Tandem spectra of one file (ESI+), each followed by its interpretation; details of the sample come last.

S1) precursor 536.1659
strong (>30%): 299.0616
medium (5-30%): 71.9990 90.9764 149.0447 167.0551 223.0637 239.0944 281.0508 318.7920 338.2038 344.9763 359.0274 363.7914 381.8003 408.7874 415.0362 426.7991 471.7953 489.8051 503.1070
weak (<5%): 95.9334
Not annotated. RT = 7.2 min

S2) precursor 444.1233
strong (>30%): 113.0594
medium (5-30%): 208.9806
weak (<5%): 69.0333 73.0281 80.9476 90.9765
No confident match or formula. RT = 7.3 min

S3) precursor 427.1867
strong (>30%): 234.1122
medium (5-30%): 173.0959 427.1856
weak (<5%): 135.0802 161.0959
Best ion formula, uncertain: C23H27N2O6+. RT = 7.6 min.
Peak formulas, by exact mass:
- m/z 427.1856 C23H27N2O6+ (precursor)
- m/z 234.1122 C13H16NO3+
- m/z 173.0959 C12H13O+
- m/z 161.0959 C11H13O+

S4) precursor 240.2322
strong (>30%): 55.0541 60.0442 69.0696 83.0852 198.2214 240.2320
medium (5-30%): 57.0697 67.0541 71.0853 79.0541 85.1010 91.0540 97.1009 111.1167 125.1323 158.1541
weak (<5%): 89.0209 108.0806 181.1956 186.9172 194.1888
Ion formula C15H30NO+; adduct and structure open. RT = 7.7 min.
Peak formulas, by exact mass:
- m/z 240.2320 C15H30NO+ (precursor)
- m/z 198.2214 C13H28N+ (loss of C2H2O)
- m/z 181.1956 C13H25+ (loss of C2H5NO)
- m/z 158.1541 C9H20NO+ (loss of C6H10)
- m/z 125.1323 C9H17+
- m/z 111.1167 C8H15+
- m/z 108.0806 C7H10N+
- m/z 97.1009 C7H13+
- m/z 91.0540 C7H7+
- m/z 85.1010 C6H13+
- m/z 83.0852 C6H11+
- m/z 79.0541 C6H7+
- m/z 71.0853 C5H11+
- m/z 69.0696 C5H9+
- m/z 67.0541 C5H7+
- m/z 60.0442 C2H6NO+
- m/z 57.0697 C4H9+
- m/z 55.0541 C4H7+

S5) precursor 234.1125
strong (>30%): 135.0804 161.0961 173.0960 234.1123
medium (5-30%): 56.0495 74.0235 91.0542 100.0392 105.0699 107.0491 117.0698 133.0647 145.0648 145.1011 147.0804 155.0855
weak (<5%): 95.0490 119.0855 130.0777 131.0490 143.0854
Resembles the [M+H]+ spectrum of Metaxalone (Cc1cc(C)cc(OCC2CNC(=O)O2)c1, m/z 222.1125); the precursor differs by +C. That gives C13H15NO3 ([M+H]+). Treat the relationship as a lead only. RT = 7.7 min.
Peak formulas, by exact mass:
- m/z 234.1123 C13H16NO3+ (precursor)
- m/z 173.0960 C12H13O+ (loss of CH3NO2)
- m/z 161.0961 C11H13O+ (loss of C2H3NO2)
- m/z 155.0855 C12H11+ (loss of CH5NO3)
- m/z 147.0804 C10H11O+ (loss of C3H5NO2)
- m/z 145.1011 C11H13+ (loss of C2H3NO3)
- m/z 145.0648 C10H9O+ (loss of C3H7NO2)
- m/z 143.0854 C11H11+ (loss of C2H5NO3)
- m/z 135.0804 C9H11O+ (loss of C4H5NO2)
- m/z 131.0490 C9H7O+
- m/z 119.0855 C9H11+
- m/z 117.0698 C9H9+
- m/z 107.0491 C7H7O+
- m/z 105.0699 C8H9+
- m/z 100.0392 C4H6NO2+
- m/z 95.0490 C6H7O+
- m/z 91.0542 C7H7+
- m/z 74.0235 C2H4NO2+
- m/z 56.0495 C3H6N+

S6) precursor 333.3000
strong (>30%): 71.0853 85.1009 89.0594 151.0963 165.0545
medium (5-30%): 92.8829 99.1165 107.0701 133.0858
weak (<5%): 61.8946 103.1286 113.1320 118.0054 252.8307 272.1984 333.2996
Ion formula C19H41O4+; adduct and structure open. Class: Organooxygen compounds. RT = 10.8 min.
Peak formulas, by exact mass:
- m/z 333.2996 C19H41O4+ (precursor)
- m/z 151.0963 C6H15O4+
- m/z 113.1320 C8H17+
- m/z 107.0701 C4H11O3+
- m/z 99.1165 C7H15+
- m/z 85.1009 C6H13+
- m/z 71.0853 C5H11+

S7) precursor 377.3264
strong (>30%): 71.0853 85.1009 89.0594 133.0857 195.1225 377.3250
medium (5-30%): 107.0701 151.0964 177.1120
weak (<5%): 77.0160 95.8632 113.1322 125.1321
Ion formula C21H45O5+; adduct and structure open. Class: Organooxygen compounds. RT = 10.8 min.
Peak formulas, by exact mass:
- m/z 377.3250 C21H45O5+ (precursor)
- m/z 195.1225 C8H19O5+
- m/z 151.0964 C6H15O4+
- m/z 113.1322 C8H17+
- m/z 107.0701 C4H11O3+
- m/z 85.1009 C6H13+
- m/z 71.0853 C5H11+

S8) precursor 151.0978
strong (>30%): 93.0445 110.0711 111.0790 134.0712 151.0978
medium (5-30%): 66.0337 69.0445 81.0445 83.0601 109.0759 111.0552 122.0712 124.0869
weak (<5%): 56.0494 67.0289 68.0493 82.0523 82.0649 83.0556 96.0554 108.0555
Ion formula C7H11N4+; adduct and structure open. RT = 10.9 min.
Peak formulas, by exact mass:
- m/z 151.0978 C7H11N4+ (precursor)
- m/z 134.0712 C7H8N3+ (loss of NH3)
- m/z 124.0869 C6H10N3+ (loss of HCN)
- m/z 122.0712 C6H8N3+ (loss of CH3N)
- m/z 110.0711 C5H8N3+ (loss of C2H3N)
- m/z 109.0759 C6H9N2+ (loss of CH2N2)
- m/z 96.0554 C4H6N3+ (loss of C3H5N)
- m/z 93.0445 C5H5N2+ (loss of C2H6N2)
- m/z 83.0601 C4H7N2+ (loss of C3H4N2)
- m/z 81.0445 C4H5N2+ (loss of C3H6N2)
- m/z 69.0445 C3H5N2+ (loss of C4H6N2)
- m/z 68.0493 C4H6N+ (loss of C3H5N3)
- m/z 66.0337 C4H4N+ (loss of C3H7N3)

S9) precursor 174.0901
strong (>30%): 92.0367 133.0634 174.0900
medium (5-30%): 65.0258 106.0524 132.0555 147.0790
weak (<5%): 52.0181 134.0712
No annotation. RT = 11.4 min

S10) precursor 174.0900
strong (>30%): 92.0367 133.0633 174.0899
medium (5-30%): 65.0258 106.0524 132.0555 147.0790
No annotation. RT = 12.0 min

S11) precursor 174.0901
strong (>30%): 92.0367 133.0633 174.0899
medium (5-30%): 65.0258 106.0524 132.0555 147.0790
Unassigned. RT = 13.6 min

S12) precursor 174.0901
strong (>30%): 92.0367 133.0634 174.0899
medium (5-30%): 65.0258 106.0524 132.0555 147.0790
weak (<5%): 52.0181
Not annotated. RT = 13.9 min

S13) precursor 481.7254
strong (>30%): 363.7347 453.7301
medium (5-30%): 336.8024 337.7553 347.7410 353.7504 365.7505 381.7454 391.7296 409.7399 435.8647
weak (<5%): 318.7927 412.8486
Unknown. RT = 14.1 min

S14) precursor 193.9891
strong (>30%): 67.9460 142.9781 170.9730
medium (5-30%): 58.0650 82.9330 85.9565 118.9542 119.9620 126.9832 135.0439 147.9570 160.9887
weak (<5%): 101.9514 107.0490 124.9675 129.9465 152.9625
Unknown. RT = 14.6 min

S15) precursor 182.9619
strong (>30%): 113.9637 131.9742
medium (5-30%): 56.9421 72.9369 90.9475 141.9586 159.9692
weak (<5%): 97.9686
No annotation. RT = 14.7 min

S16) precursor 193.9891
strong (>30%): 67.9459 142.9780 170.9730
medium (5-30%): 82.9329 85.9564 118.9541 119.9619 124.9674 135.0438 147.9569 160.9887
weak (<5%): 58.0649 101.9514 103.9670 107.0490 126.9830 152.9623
Not annotated. RT = 15.0 min

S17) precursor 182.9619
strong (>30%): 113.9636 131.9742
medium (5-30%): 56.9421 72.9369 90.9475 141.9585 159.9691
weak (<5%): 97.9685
Unassigned. RT = 15.3 min

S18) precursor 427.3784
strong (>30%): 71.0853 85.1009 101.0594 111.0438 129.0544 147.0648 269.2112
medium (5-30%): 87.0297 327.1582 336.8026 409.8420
Likely formula C26H50O4 ([M+H]+, ion C26H51O4+). Class: Fatty Acyls. RT = 16.1 min.
Peak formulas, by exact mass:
- m/z 269.2112 C16H29O3+
- m/z 147.0648 C6H11O4+
- m/z 129.0544 C6H9O3+
- m/z 111.0438 C6H7O2+
- m/z 101.0594 C5H9O2+
- m/z 85.1009 C6H13+
- m/z 71.0853 C5H11+

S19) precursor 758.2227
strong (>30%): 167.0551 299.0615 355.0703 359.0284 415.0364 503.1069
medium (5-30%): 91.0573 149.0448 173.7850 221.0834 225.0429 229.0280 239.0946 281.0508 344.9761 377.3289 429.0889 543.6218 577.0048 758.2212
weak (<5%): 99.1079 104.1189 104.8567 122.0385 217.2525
Not annotated. RT = 16.8 min

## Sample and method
Instrument: Orbitrap Fusion Lumos
Study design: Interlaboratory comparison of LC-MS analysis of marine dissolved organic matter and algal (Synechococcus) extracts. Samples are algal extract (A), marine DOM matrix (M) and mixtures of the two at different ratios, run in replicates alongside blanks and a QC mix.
Run type: blank
Method: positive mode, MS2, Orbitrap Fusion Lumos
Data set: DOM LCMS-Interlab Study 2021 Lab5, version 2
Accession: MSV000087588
